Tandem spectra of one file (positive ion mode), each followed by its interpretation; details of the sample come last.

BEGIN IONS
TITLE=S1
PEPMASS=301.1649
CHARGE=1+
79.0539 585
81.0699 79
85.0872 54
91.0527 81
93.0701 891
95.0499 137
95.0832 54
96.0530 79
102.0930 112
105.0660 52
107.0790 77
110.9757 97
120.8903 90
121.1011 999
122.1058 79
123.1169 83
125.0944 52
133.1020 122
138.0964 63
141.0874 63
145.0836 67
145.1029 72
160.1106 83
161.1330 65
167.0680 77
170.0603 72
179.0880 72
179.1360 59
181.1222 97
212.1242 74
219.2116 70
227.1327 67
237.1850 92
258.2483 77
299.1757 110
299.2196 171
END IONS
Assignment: Composition C15H25O6+; not identified further. Confidence 0.97. Retention time: 3.1 min.
Annotated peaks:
181.1222 = C11H17O2+
161.1330 = C12H17+
133.1020 = C10H13+
123.1169 = C9H15+
121.1011 = C9H13+
95.0499 = C6H7O+
93.0701 = C7H9+
81.0699 = C6H9+
79.0539 = C6H7+

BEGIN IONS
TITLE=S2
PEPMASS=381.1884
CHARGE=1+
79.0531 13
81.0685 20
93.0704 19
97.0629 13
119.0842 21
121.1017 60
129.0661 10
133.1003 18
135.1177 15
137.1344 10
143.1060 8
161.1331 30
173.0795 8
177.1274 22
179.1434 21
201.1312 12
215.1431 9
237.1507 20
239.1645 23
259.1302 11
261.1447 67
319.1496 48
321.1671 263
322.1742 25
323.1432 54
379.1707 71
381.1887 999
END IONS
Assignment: C18H30NaO7+; most likely C18H30O7 as [M+Na]+. No structure assigned. Confidence 0.96. Retention time: 3.2 min.
Chance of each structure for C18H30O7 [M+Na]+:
2-[6-(2,4-diacetyloxybutyl)-3-methyloxan-2-yl]ethyl acetate, CC(=O)OCCC(CC1CCC(C)C(CCOC(C)=O)O1)OC(C)=O, p=16%
other, p=84%
Annotated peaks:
381.1887 = precursor
321.1671 = C16H26NaO5+ (loss of C2H4O2)
319.1496 = C16H24NaO5+ (loss of C2H6O2)
261.1447 = C14H22NaO3+
259.1302 = C14H20NaO3+
239.1645 = C14H23O3+
179.1434 = C12H19O+
177.1274 = C12H17O+
161.1331 = C12H17+
135.1177 = C10H15+
133.1003 = C10H13+
121.1017 = C9H13+
97.0629 = C4H10NaO+
93.0704 = C7H9+

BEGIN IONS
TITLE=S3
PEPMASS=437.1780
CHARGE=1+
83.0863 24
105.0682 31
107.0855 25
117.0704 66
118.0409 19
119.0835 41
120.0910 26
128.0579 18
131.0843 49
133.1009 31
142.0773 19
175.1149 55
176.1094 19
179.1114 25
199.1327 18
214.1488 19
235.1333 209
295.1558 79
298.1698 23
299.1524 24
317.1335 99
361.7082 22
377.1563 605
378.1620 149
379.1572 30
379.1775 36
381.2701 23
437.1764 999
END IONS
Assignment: C20H30NaO9+; most likely C20H30O9 as [M+Na]+. No structure assigned. Class: Carboxylic acids and derivatives. Confidence 0.95. Retention time: 2.9 min.
Chance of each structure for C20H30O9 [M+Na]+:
C=C(CCOC(C)=O)CC1CC(OC(C)=O)C(OC(C)=O)C(CCOC(C)=O)O1, p=11%
CC(=O)OC(C)CC(CC(CC1CC2CC(CC(=O)O2)O1)OC(C)=O)OC(C)=O (in silico), p=9%
CC(=O)OC(C)CC(CC(CC1CC(OC(C)=O)C=CO1)OC(C)=O)OC(C)=O (in silico), p=5%
C=CC(CC(COC(C)=O)OC(C)=O)OC(C=C)CC(COC(C)=O)OC(C)=O, p=4%
other, p=71%
Annotated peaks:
437.1764 = precursor
377.1563 = C18H26NaO7+ (loss of C2H4O2)
235.1333 = C14H19O3+
133.1009 = C10H13+
117.0704 = C9H9+
107.0855 = C8H11+

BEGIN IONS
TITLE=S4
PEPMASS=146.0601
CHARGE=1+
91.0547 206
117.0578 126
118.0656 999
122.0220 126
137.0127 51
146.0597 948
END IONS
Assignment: Composition C9H8NO+; not identified further. Confidence 1.00. Retention time: 2.5 min.
Annotated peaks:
146.0597 = precursor
118.0656 = C8H8N+ (loss of CO)
117.0578 = C8H7N+•
91.0547 = C7H7+ (loss of C2HNO)

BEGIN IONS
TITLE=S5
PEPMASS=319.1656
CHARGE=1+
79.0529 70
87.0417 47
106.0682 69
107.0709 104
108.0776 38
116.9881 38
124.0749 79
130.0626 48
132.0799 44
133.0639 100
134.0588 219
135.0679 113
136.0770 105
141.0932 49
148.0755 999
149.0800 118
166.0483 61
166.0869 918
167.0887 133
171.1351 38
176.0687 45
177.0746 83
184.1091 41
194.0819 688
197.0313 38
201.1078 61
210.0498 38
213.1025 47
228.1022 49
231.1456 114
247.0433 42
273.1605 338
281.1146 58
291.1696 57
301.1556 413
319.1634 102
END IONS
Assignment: C17H23N2O4+; most likely C17H22N2O4 as [M+H]+. No structure assigned. Confidence 0.92. Retention time: 2.6 min.
Annotated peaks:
319.1634 = precursor
301.1556 = C17H21N2O3+ (loss of H2O)
291.1696 = C16H23N2O3+ (loss of CO)
273.1605 = C16H21N2O2+ (loss of CH2O2)
228.1022 = C14H14NO2+ (loss of C3H9NO2)
213.1025 = C13H13N2O+
194.0819 = C10H12NO3+
166.0869 = C9H12NO2+
148.0755 = C9H10NO+
135.0679 = C8H9NO+•
133.0639 = C9H9O+
132.0799 = C9H10N+
124.0749 = C7H10NO+
107.0709 = C4H11O3+

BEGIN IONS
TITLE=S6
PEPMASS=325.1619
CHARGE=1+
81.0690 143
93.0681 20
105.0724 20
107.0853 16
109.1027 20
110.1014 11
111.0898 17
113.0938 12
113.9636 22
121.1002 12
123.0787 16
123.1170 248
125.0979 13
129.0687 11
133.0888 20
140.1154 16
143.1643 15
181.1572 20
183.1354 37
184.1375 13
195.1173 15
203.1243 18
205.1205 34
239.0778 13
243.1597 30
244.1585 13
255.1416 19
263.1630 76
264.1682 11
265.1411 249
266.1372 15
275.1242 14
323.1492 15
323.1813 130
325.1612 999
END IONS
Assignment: C15H26NaO6+; most likely C15H26O6 as [M+Na]+. No structure assigned. Confidence 0.94. Retention time: 3.4 min.
Chance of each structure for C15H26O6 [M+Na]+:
2,2-bis(acetyloxymethyl)heptyl acetate, CCCCCC(COC(C)=O)(COC(C)=O)COC(C)=O, p=8%
(3,6-diacetyloxy-2,4-dimethylheptyl) acetate, CC(=O)OCC(C)C(OC(C)=O)C(C)CC(C)OC(C)=O, p=8%
other, p=84%
Annotated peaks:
325.1612 = precursor
265.1411 = C13H22NaO4+ (loss of C2H4O2)
263.1630 = C14H24NaO3+ (loss of CH2O3)
243.1597 = C13H23O4+ (loss of C2H3NaO2)
205.1205 = C11H18NaO2+
183.1354 = C9H20NaO2+
181.1572 = C10H22NaO+
123.1170 = C9H15+
123.0787 = C6H12NaO+
121.1002 = C9H13+
107.0853 = C8H11+
81.0690 = C6H9+

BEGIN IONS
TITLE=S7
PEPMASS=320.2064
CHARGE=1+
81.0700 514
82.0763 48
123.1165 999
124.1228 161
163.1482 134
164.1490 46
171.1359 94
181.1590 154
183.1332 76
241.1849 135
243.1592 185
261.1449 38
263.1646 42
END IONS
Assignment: C15H30NO6+; most likely C15H26O6 as [M+NH4]+. No structure assigned. Confidence 0.96. Retention time: 3.4 min.
Annotated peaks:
243.1592 = C13H23O4+ (loss of C2H7NO2)
181.1590 = C12H21O+
163.1482 = C12H19+
123.1165 = C9H15+
81.0700 = C6H9+

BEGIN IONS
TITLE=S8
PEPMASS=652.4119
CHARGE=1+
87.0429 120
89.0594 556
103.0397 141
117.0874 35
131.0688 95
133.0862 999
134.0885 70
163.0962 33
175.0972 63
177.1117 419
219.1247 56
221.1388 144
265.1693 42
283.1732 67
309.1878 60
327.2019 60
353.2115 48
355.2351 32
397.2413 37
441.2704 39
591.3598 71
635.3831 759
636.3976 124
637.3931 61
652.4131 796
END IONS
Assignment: [M+NH4]+ of C28H58O15. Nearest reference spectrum HO-PEG14-OH, OCCOCCOCCOCCOCCOCCOCCOCCOCCOCCOCCOCCOCCOCCO; the fit is partial, so an isomer is as likely. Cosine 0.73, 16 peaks. Retention time: 2.4 min.
Annotated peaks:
652.4131 = precursor
221.1388 = C10H21O5+
177.1117 = C8H17O4+
175.0972 = C8H15O4+
133.0862 = C6H13O3+
89.0594 = C4H9O2+

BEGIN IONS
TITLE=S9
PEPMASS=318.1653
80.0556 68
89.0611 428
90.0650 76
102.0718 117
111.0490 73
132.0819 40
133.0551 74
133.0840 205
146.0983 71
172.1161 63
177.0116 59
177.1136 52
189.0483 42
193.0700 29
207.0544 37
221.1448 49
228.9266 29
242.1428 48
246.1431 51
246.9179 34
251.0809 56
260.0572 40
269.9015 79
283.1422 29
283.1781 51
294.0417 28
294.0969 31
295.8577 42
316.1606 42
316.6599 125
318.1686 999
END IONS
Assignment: No annotation. Retention time: 2.3 min.

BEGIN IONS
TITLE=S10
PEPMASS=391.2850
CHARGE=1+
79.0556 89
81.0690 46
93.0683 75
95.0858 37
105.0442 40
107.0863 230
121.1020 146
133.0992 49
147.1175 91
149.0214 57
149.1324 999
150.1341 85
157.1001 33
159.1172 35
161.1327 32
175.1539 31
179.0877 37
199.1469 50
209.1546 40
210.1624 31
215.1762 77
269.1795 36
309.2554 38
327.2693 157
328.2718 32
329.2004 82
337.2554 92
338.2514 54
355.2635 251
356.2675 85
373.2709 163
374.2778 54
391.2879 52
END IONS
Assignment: C24H39O4+; most likely C24H38O4 as [M+H]+. No structure assigned. Confidence 0.93. Retention time: 3.5 min.
Chance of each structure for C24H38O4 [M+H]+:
12-Ketolithocholic acid, CC(CCC(=O)O)C1CCC2C3CCC4CC(O)CCC4(C)C3CC(=O)C12C, p=20%
3beta-Hydroxy-11-oxo-5beta-cholan-24-oic Acid, CC(CCC(=O)O)C1CCC2C3CCC4CC(O)CCC4(C)C3C(=O)CC12C, p=6%
3a,7k-chenodeoxy-cholic-acid, CC(CCC(=O)O)C1CCC2C3C(=O)CC4CC(O)CCC4(C)C3CCC12C, p=6%
7beta-Hydroxy-12-oxo-5beta-cholan-24-oic Acid, CC(CCC(=O)O)C1CCC2C3C(O)CC4CCCCC4(C)C3CC(=O)C12C, p=3%
other, p=65%
Annotated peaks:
391.2879 = precursor
355.2635 = C24H35O2+ (loss of 2 H2O)
327.2693 = C23H35O+ (loss of CH2O2 + H2O)
199.1469 = C15H19+
149.1324 = C11H17+
147.1175 = C11H15+
121.1020 = C9H13+
107.0863 = C8H11+
81.0690 = C6H9+

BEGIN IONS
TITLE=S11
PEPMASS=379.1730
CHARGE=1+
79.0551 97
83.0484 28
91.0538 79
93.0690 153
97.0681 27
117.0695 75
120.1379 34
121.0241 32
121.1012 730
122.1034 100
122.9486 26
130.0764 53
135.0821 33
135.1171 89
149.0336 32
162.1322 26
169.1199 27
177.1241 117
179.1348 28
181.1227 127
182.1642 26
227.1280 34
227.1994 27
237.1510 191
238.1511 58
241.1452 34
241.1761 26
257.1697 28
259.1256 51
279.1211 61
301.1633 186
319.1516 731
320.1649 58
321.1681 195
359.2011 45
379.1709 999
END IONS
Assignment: C18H28NaO7+; most likely C18H28O7 as [M+Na]+. No structure assigned. Class: Carboxylic acids and derivatives. Confidence 0.96. Retention time: 3.1 min.
Annotated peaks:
379.1709 = precursor
319.1516 = C16H24NaO5+ (loss of C2H4O2)
227.1280 = C12H19O4+
181.1227 = C11H17O2+
177.1241 = C10H18NaO+
135.1171 = C10H15+
121.1012 = C9H13+
117.0695 = C9H9+
93.0690 = C7H9+
91.0538 = C7H7+
79.0551 = C6H7+

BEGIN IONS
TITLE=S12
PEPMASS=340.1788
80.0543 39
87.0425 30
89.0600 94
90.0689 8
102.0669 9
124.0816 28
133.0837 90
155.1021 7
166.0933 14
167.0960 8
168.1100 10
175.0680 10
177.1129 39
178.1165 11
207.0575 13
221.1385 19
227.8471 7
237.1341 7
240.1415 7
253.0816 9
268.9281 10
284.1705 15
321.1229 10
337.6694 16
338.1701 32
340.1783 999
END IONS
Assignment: Unassigned. Retention time: 2.4 min.

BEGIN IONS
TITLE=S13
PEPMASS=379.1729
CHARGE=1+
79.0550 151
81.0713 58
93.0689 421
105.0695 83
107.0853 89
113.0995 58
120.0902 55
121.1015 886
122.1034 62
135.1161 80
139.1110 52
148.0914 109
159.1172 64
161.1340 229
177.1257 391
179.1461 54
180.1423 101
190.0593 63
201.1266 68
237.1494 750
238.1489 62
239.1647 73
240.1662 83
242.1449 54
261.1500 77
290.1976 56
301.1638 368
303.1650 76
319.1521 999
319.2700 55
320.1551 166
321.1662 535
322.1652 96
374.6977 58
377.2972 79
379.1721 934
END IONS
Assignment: C18H28NaO7+; most likely C18H28O7 as [M+Na]+. No structure assigned. Confidence 0.95. Retention time: 3.1 min.
Annotated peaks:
379.1721 = precursor
321.1662 = C16H26NaO5+ (loss of C2H2O2)
319.1521 = C16H24NaO5+ (loss of C2H4O2)
239.1647 = C14H23O3+
237.1494 = C14H21O3+
201.1266 = C14H17O+
177.1257 = C10H18NaO+
159.1172 = C12H15+
139.1110 = C9H15O+
135.1161 = C10H15+
121.1015 = C9H13+
107.0853 = C8H11+
105.0695 = C8H9+
93.0689 = C7H9+
79.0550 = C6H7+

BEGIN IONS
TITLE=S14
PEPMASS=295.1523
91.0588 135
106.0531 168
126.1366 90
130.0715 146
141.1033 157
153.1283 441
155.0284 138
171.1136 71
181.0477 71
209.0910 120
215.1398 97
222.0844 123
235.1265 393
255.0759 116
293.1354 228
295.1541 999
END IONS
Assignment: Unassigned. Retention time: 3.3 min.

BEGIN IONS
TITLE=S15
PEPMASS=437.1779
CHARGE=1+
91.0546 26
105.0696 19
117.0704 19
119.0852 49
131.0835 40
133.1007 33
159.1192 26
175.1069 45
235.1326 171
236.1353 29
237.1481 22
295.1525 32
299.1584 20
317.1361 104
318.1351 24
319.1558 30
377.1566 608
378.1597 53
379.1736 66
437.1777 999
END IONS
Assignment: C20H30NaO9+; most likely C20H30O9 as [M+Na]+. No structure assigned. Confidence 0.96. Retention time: 2.9 min.
Chance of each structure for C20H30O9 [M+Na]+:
C=C(CCOC(C)=O)CC1CC(OC(C)=O)C(OC(C)=O)C(CCOC(C)=O)O1, p=11%
CC(=O)OC(C)CC(CC(CC1CC2CC(CC(=O)O2)O1)OC(C)=O)OC(C)=O (in silico), p=9%
CC(=O)OC(C)CC(CC(CC1CC(OC(C)=O)C=CO1)OC(C)=O)OC(C)=O (in silico), p=5%
C=CC(CC(COC(C)=O)OC(C)=O)OC(C=C)CC(COC(C)=O)OC(C)=O, p=4%
other, p=71%
Annotated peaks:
437.1777 = precursor
377.1566 = C18H26NaO7+ (loss of C2H4O2)
235.1326 = C14H19O3+
133.1007 = C10H13+
119.0852 = C9H11+
91.0546 = C7H7+

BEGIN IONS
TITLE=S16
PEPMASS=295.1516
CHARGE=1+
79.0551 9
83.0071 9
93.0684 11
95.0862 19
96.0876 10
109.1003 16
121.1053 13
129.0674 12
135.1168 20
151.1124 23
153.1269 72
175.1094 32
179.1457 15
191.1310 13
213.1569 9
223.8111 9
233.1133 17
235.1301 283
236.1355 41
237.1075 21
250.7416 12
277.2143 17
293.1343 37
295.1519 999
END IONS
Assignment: C14H24NaO5+; most likely C14H24O5 as [M+Na]+. No structure assigned. Confidence 0.91. Retention time: 3.0 min.
Chance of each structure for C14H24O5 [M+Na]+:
CC(=O)OC1CC(C(C)(C)O)C(OC(C)=O)CC1C, p=32%
CC(=O)OCC(C)C1OCC(OC(C)=O)C(C)C1C, p=5%
CCC1(C(C)C)OC(OC(C)=O)C(OC(C)=O)C1C, p=5%
[(3R,4S)-2-acetyloxy-4,5,5-triethyloxolan-3-yl] acetate, CCC1C(OC(C)=O)C(OC(C)=O)OC1(CC)CC, p=4%
other, p=54%
Annotated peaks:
295.1519 = precursor
235.1301 = C12H20NaO3+ (loss of C2H4O2)
233.1133 = C12H18NaO3+ (loss of C2H6O2)
175.1094 = C10H16NaO+
153.1269 = C10H17O+
151.1124 = C10H15O+
135.1168 = C10H15+
109.1003 = C8H13+
95.0862 = C7H11+

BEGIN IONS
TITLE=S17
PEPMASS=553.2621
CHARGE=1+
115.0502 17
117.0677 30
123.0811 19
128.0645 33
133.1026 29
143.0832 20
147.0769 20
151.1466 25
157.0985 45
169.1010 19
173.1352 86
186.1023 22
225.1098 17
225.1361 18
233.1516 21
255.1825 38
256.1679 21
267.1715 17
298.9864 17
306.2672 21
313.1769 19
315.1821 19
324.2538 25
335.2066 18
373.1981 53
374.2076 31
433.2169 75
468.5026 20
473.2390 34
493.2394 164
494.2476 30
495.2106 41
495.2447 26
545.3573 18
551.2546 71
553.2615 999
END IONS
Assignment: Composition C26H42NaO11+; not identified further. Confidence 0.93. Retention time: 3.5 min.
Annotated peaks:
493.2394 = C24H38NaO9+ (loss of C2H4O2)
473.2390 = C23H37O10+ (loss of C3H5NaO)
433.2169 = C22H34NaO7+
374.2076 = C20H31NaO5+•
373.1981 = C20H30NaO5+
335.2066 = C16H31O7+
313.1769 = C18H26NaO3+
267.1715 = C17H24NaO+
233.1516 = C13H22NaO2+
225.1098 = C10H18NaO4+
186.1023 = C11H15NaO+•
169.1010 = C13H13+
147.0769 = C8H12NaO+
123.0811 = C8H11O+

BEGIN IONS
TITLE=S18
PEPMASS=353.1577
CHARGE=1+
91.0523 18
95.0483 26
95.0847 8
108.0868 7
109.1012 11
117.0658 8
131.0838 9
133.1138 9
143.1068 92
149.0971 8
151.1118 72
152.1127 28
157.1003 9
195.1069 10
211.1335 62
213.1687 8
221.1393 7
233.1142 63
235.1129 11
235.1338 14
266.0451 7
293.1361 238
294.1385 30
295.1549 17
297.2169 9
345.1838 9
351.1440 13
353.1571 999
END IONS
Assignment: C16H26NaO7+; most likely C16H26O7 as [M+Na]+. No structure assigned. Confidence 0.94. Retention time: 2.9 min.
Annotated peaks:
353.1571 = precursor
295.1549 = C16H23O5+ (loss of H3NaO2)
293.1361 = C14H22NaO5+ (loss of C2H4O2)
235.1338 = C14H19O3+
233.1142 = C12H18NaO3+
211.1335 = C12H19O3+
151.1118 = C10H15O+
143.1068 = C8H15O2+
109.1012 = C8H13+
95.0483 = C6H7O+

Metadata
Sample origin: Homo sapiens
Acquired on: maXis
Sample metadata: method: maXis QTOF LC-MS; treatment: diet with fewer than 10 types of plants
Data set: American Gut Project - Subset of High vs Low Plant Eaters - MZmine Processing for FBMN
